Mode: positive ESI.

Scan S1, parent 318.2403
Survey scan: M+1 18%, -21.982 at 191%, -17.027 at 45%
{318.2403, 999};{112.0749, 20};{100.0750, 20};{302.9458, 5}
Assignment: Ion formula C18H33NNaO2+; adduct and structure open. This ion alone may not settle the call. (p = 0.97). Retention time: 8.8 min. CE 40.
Assigned peaks: 100.0750 = C5H10NO+; 112.0749 = C6H10NO+; 318.2403 = precursor

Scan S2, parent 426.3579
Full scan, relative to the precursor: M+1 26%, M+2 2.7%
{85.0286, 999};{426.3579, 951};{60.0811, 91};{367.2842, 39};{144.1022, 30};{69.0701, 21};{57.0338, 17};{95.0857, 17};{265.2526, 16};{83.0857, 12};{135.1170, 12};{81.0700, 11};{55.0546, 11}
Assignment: Ion formula C25H48NO4+; adduct and structure open. (p = 1.00). Retention time: 8.8 min. CE 40.
Assigned peaks: 60.0811 = C3H10N+; 85.0286 = C4H5O2+; 426.3579 = precursor

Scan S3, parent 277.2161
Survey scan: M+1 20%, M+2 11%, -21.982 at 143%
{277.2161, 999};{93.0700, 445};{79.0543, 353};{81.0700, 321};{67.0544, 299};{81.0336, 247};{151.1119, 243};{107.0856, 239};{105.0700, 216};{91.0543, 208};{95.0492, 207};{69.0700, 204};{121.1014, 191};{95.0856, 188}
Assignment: Ion formula C18H29O2+; adduct and structure open. (p = 1.00). Retention time: 8.9 min. CE 40.
Assigned peaks: 67.0544 = C5H7+; 69.0700 = C5H9+; 79.0543 = C6H7+; 81.0336 = C5H5O+; 81.0700 = C6H9+; 91.0543 = C7H7+; 93.0700 = C7H9+; 95.0492 = C6H7O+; 95.0856 = C7H11+; 105.0700 = C8H9+; 107.0856 = C8H11+; 121.1014 = C9H13+; 151.1119 = C10H15O+; 277.2161 = precursor

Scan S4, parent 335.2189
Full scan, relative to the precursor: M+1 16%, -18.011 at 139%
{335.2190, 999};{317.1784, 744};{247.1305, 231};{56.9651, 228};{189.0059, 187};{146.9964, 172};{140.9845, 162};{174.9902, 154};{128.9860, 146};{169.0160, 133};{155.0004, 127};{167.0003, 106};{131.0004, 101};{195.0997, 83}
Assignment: Unassigned. Retention time: 8.9 min. CE 40.

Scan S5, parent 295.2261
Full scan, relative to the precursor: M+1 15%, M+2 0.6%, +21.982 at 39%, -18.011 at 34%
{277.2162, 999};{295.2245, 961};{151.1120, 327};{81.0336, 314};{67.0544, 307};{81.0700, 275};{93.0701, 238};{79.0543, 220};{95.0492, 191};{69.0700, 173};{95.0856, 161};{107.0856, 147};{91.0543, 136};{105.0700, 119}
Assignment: Lipid FA 18:3;O (C18H30O3, [M+H]+), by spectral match. (fatty acid). Retention time: 8.9 min. CE 40.
Assigned peaks: 67.0544 = C5H7+; 69.0700 = C5H9+; 79.0543 = C6H7+; 81.0336 = C5H5O+; 81.0700 = C6H9+; 91.0543 = C7H7+; 93.0701 = C7H9+; 95.0492 = C6H7O+; 95.0856 = C7H11+; 105.0700 = C8H9+; 107.0856 = C8H11+; 151.1120 = C10H15O+; 277.2162 = C18H29O2+; 295.2245 = precursor

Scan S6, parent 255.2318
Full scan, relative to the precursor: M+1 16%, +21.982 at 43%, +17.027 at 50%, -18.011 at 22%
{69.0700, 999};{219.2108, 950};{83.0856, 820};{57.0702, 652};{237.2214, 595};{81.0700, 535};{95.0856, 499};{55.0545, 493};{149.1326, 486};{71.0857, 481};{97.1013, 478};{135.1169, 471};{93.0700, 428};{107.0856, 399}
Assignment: Ion formula C16H31O2+; adduct and structure open. Likely class: Fatty Acyls. (p = 1.00). Retention time: 8.9 min. CE 40.
Assigned peaks: 55.0545 = C4H7+; 57.0702 = C4H9+; 69.0700 = C5H9+; 71.0857 = C5H11+; 81.0700 = C6H9+; 83.0856 = C6H11+; 93.0700 = C7H9+; 95.0856 = C7H11+; 97.1013 = C7H13+; 107.0856 = C8H11+; 135.1169 = C10H15+; 219.2108 = C16H27+; 237.2214 = C16H29O+

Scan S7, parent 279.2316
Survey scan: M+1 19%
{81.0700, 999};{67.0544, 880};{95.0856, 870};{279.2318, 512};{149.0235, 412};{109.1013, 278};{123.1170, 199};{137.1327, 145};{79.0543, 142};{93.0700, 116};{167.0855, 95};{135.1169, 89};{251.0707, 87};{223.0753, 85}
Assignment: Ion formula C18H31O2+; adduct and structure open. Likely class: Fatty Acyls. (p = 1.00). Retention time: 8.9 min. CE 40.
Assigned peaks: 67.0544 = C5H7+; 79.0543 = C6H7+; 81.0700 = C6H9+; 93.0700 = C7H9+; 95.0856 = C7H11+; 109.1013 = C8H13+; 123.1170 = C9H15+; 135.1169 = C10H15+; 137.1327 = C10H17+; 279.2318 = precursor

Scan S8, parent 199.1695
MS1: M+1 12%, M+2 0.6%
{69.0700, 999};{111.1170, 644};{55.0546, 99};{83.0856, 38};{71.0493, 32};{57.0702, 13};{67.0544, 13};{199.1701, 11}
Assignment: Ion formula C12H23O2+; adduct and structure open. Possibly formed in the source. (p = 1.00). Retention time: 8.9 min. CE 40.
Assigned peaks: 55.0546 = C4H7+; 69.0700 = C5H9+; 111.1170 = C8H15+; 199.1701 = precursor

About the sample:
Species: Mus musculus
Instrument: Thermo Q Exactive HF hybrid Orbitrap
Run details: time: 2 days; treatment: room temperature control 23 C; material: brown adipose tissue; genotype: wild type; method: positive mode, BEH C18
Title: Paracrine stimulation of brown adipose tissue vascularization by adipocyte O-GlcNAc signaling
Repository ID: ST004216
